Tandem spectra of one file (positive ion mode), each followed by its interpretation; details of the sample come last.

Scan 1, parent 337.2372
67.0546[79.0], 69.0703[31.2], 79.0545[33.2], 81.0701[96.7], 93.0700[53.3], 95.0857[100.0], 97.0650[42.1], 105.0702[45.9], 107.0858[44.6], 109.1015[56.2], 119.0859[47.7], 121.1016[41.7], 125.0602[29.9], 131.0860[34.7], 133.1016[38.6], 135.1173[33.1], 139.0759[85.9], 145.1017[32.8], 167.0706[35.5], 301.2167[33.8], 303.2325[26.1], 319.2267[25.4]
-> The ion is C20H33O4+. (p = 1.00). tR 280 s.
Fragment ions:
319.2267 = C20H31O3+ (loss of H2O)
301.2167 = C20H29O2+ (loss of 2 H2O)
167.0706 = C9H11O3+
145.1017 = C11H13+
139.0759 = C8H11O2+
135.1173 = C10H15+
133.1016 = C10H13+
131.0860 = C10H11+
125.0602 = C7H9O2+
121.1016 = C9H13+
119.0859 = C9H11+
109.1015 = C8H13+
107.0858 = C8H11+
105.0702 = C8H9+
97.0650 = C6H9O+
95.0857 = C7H11+
93.0700 = C7H9+
81.0701 = C6H9+
79.0545 = C6H7+
69.0703 = C5H9+
67.0546 = C5H7+

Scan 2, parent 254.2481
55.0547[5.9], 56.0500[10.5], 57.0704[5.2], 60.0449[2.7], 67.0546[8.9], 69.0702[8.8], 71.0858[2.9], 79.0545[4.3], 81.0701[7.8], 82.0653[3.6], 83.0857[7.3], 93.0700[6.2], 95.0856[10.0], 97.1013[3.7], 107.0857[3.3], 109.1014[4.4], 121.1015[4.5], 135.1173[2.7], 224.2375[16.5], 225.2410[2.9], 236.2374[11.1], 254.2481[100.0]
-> The ion is C16H32NO+. (p = 1.00). tR 274 s.
Fragment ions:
254.2481 = precursor
236.2374 = C16H30N+ (loss of H2O)
224.2375 = C15H30N+ (loss of CH2O)
135.1173 = C10H15+
121.1015 = C9H13+
109.1014 = C8H13+
107.0857 = C8H11+
97.1013 = C7H13+
95.0856 = C7H11+
93.0700 = C7H9+
83.0857 = C6H11+
82.0653 = C5H8N+
81.0701 = C6H9+
79.0545 = C6H7+
71.0858 = C5H11+
69.0702 = C5H9+
67.0546 = C5H7+
60.0449 = C2H6NO+
57.0704 = C4H9+
56.0500 = C3H6N+
55.0547 = C4H7+

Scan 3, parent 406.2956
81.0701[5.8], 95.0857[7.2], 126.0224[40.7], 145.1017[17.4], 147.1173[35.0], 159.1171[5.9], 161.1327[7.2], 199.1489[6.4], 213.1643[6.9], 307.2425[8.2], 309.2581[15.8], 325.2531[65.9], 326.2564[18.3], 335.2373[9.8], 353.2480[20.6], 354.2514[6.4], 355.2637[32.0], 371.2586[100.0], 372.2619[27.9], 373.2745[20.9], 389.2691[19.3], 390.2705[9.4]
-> C24H40NO4+; most likely C24H36O4 as [M+NH4]+. No structure assigned. Class: Steroids and steroid derivatives. (p = 0.96). tR 287 s.
Ranked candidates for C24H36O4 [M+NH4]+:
3,12-Diketocholanic acid, CC(CCC(=O)O)C1CCC2C3CCC4CC(=O)CCC4(C)C3CC(=O)C12C 0.45
3,7-Diketocholanic acid, CC(CCC(=O)O)C1CCC2C3C(=O)CC4CC(=O)CCC4(C)C3CCC12C 0.07
not listed 0.48
Fragment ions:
389.2691 = C24H37O4+ (loss of NH3)
371.2586 = C24H35O3+ (loss of H2O + NH3)
353.2480 = C24H33O2+ (loss of 2 H2O + NH3)
335.2373 = C24H31O+ (loss of H9NO3)
325.2531 = C23H33O+ (loss of CH7NO3)
309.2581 = C23H33+ (loss of CH7NO4)
307.2425 = C23H31+ (loss of CH9NO4)
213.1643 = C16H21+
199.1489 = C15H19+
161.1327 = C12H17+
159.1171 = C12H15+
147.1173 = C11H15+
145.1017 = C11H13+
95.0857 = C7H11+
81.0701 = C6H9+

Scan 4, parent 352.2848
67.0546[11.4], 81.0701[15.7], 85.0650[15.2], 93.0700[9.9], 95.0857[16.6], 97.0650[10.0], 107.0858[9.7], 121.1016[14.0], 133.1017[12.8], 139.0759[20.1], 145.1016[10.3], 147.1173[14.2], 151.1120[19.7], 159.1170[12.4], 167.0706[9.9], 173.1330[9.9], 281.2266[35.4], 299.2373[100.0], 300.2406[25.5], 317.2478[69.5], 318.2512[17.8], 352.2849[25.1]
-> C21H38NO3+; most likely C21H34O3 as [M+NH4]+. No structure assigned. Class: Steroids and steroid derivatives. (p = 0.92). tR 279 s.
Ranked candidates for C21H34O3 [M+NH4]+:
5alpha-pregnan-3alpha,11beta-diol-20-one, CC(=O)C1CCC2C3CCC4CC(O)CCC4(C)C3C(O)CC12C 0.14
CC(=O)C1CCC2C3CC(O)C4CC(O)CCC4(C)C3CCC12C 0.10
3alpha,12alpha-Dihydroxy-5beta-pregnan-20-one, CC(=O)C1CCC2C3CCC4CC(O)CCC4(C)C3CC(O)C12C 0.04
CC(=O)C1(O)CCC2C3CCC4CC(O)CCC4(C)C3CCC21C 0.04
not listed 0.68
Fragment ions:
352.2849 = precursor
317.2478 = C21H33O2+ (loss of H2O + NH3)
299.2373 = C21H31O+ (loss of 2 H2O + NH3)
281.2266 = C21H29+ (loss of H9NO3)
173.1330 = C13H17+
167.0706 = C9H11O3+
159.1170 = C12H15+
151.1120 = C10H15O+
147.1173 = C11H15+
145.1016 = C11H13+
139.0759 = C8H11O2+
133.1017 = C10H13+
121.1016 = C9H13+
107.0858 = C8H11+
97.0650 = C6H9O+
95.0857 = C7H11+
93.0700 = C7H9+
85.0650 = C5H9O+
81.0701 = C6H9+
67.0546 = C5H7+

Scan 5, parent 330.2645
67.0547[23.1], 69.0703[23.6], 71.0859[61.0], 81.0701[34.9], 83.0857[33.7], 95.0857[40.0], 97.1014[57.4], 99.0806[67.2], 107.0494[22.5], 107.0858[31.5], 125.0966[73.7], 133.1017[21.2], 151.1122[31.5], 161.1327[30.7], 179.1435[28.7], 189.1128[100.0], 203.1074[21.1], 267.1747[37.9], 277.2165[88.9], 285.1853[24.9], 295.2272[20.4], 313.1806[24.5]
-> C18H36NO4+; most likely C18H32O4 as [M+NH4]+. No structure assigned. Class: Fatty Acyls. (p = 0.96). tR 279 s.
Fragment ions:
295.2272 = C18H31O3+ (loss of H2O + NH3)
277.2165 = C18H29O2+ (loss of 2 H2O + NH3)
189.1128 = C9H17O4+
179.1435 = C12H19O+
161.1327 = C12H17+
151.1122 = C10H15O+
133.1017 = C10H13+
125.0966 = C8H13O+
107.0858 = C8H11+
107.0494 = C7H7O+
99.0806 = C6H11O+
97.1014 = C7H13+
95.0857 = C7H11+
83.0857 = C6H11+
81.0701 = C6H9+
71.0859 = C5H11+
69.0703 = C5H9+
67.0547 = C5H7+

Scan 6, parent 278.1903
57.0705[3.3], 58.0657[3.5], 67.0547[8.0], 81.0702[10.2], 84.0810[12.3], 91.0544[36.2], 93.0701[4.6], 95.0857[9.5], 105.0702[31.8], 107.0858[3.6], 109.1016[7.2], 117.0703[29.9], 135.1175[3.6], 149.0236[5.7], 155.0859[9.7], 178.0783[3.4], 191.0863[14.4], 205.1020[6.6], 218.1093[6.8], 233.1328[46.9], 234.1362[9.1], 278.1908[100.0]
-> The ion is C20H24N+. Class: Dibenzocycloheptenes. (p = 1.00). tR 288 s.
Fragment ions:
278.1908 = precursor
233.1328 = C18H17+ (loss of C2H7N)
218.1093 = C17H14+•
205.1020 = C16H13+ (loss of C4H11N)
191.0863 = C15H11+ (loss of C5H13N)
155.0859 = C12H11+
135.1175 = C10H15+
117.0703 = C9H9+
109.1016 = C8H13+
107.0858 = C8H11+
105.0702 = C8H9+
95.0857 = C7H11+
93.0701 = C7H9+
91.0544 = C7H7+
84.0810 = C5H10N+
81.0702 = C6H9+
67.0547 = C5H7+
58.0657 = C3H8N+
57.0705 = C4H9+

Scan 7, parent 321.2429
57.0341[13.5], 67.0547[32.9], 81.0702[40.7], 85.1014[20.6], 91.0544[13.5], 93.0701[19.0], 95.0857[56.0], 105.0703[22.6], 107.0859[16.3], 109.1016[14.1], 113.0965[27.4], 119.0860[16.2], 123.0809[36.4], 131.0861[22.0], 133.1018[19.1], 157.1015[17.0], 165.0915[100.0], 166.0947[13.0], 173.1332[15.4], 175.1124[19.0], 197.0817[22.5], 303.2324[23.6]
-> The ion is C20H33O3+. (p = 1.00). tR 288 s.
Fragment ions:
303.2324 = C20H31O2+ (loss of H2O)
175.1124 = C12H15O+
173.1332 = C13H17+
165.0915 = C10H13O2+
157.1015 = C12H13+
133.1018 = C10H13+
131.0861 = C10H11+
123.0809 = C8H11O+
119.0860 = C9H11+
113.0965 = C7H13O+
109.1016 = C8H13+
107.0859 = C8H11+
105.0703 = C8H9+
95.0857 = C7H11+
93.0701 = C7H9+
91.0544 = C7H7+
85.1014 = C6H13+
81.0702 = C6H9+
67.0547 = C5H7+
57.0341 = C3H5O+

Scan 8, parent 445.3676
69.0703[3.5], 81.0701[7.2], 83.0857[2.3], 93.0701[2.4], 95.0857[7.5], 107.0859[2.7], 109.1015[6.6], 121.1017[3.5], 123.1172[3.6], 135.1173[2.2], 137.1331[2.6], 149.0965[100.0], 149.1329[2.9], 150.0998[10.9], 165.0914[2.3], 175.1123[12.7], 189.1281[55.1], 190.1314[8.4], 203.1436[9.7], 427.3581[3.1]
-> The ion is C29H49O3+. Class: Prenol lipids. (p = 1.00). tR 285 s.
Fragment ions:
203.1436 = C14H19O+
189.1281 = C13H17O+
175.1123 = C12H15O+
149.0965 = C10H13O+
109.1015 = C8H13+
95.0857 = C7H11+
81.0701 = C6H9+

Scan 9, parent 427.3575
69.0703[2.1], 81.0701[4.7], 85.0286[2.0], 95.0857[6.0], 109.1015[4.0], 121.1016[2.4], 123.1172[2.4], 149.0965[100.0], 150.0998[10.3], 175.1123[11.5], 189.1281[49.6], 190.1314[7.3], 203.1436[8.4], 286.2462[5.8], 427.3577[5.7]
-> The ion is C29H47O2+. Class: Prenol lipids. (p = 1.00). tR 284 s.
Fragment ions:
427.3577 = precursor
203.1436 = C14H19O+
189.1281 = C13H17O+
175.1123 = C12H15O+
149.0965 = C10H13O+
109.1015 = C8H13+
95.0857 = C7H11+
81.0701 = C6H9+

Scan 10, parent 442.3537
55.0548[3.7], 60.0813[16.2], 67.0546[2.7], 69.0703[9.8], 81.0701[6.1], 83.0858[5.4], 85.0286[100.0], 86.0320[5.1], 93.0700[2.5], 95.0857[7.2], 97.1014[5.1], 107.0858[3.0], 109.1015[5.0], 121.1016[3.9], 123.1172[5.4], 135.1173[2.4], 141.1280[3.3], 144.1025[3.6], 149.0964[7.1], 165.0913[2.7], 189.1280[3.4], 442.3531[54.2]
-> Lipid: CAR 18:1;O (C25H47NO5, [M+H]+). tR 276 s.
Fragment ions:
442.3531 = precursor
149.0964 = C10H13O+
123.1172 = C9H15+
109.1015 = C8H13+
97.1014 = C7H13+
95.0857 = C7H11+
85.0286 = C4H5O2+
83.0858 = C6H11+
81.0701 = C6H9+
69.0703 = C5H9+
60.0813 = C3H10N+

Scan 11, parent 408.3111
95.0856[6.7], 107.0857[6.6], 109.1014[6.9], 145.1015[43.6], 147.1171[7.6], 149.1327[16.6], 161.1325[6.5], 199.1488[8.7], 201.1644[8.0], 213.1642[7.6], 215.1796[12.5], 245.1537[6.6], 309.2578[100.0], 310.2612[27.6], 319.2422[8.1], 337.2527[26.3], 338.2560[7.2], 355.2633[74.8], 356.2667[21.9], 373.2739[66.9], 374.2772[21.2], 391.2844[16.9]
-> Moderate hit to 12-Ketolithocholic acid, CC(CCC(=O)O)C1CCC2C3CCC4CC(O)CCC4(C)C3CC(=O)C12C; C24H38O4 as [M+NH4]+. The formula is firmer than the structure. (Steroids and steroid derivatives). tR 281 s.
Fragment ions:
391.2844 = C24H39O4+ (loss of NH3)
373.2739 = C24H37O3+ (loss of H2O + NH3)
355.2633 = C24H35O2+ (loss of 2 H2O + NH3)
337.2527 = C24H33O+ (loss of H9NO3)
309.2578 = C23H33+ (loss of CH9NO4)
215.1796 = C16H23+
213.1642 = C16H21+
201.1644 = C15H21+
199.1488 = C15H19+
161.1325 = C12H17+
149.1327 = C11H17+
147.1171 = C11H15+
145.1015 = C11H13+
109.1014 = C8H13+
107.0857 = C8H11+
95.0856 = C7H11+

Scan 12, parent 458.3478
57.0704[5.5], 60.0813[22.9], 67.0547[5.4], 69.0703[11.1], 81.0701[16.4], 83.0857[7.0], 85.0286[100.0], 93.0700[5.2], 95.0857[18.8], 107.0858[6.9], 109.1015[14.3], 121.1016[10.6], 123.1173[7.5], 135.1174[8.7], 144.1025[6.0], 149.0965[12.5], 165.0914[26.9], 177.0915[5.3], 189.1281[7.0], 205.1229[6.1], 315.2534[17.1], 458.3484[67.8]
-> Lipid: CAR 18:1;O2 (C25H47NO6, [M+H]+). tR 285 s.
Fragment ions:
458.3484 = precursor
315.2534 = C18H35O4+
205.1229 = C13H17O2+
189.1281 = C13H17O+
177.0915 = C11H13O2+
165.0914 = C10H13O2+
149.0965 = C10H13O+
144.1025 = C7H14NO2+
135.1174 = C10H15+
123.1173 = C9H15+
121.1016 = C9H13+
109.1015 = C8H13+
107.0858 = C8H11+
95.0857 = C7H11+
93.0700 = C7H9+
85.0286 = C4H5O2+
83.0857 = C6H11+
81.0701 = C6H9+
69.0703 = C5H9+
67.0547 = C5H7+
60.0813 = C3H10N+
57.0704 = C4H9+

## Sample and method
Organism or sample type: Mus musculus
Mass spectrometer: Q Exactive
Run details: material: feces
Project: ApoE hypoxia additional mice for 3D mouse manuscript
Tags: bile acids, murine
Repository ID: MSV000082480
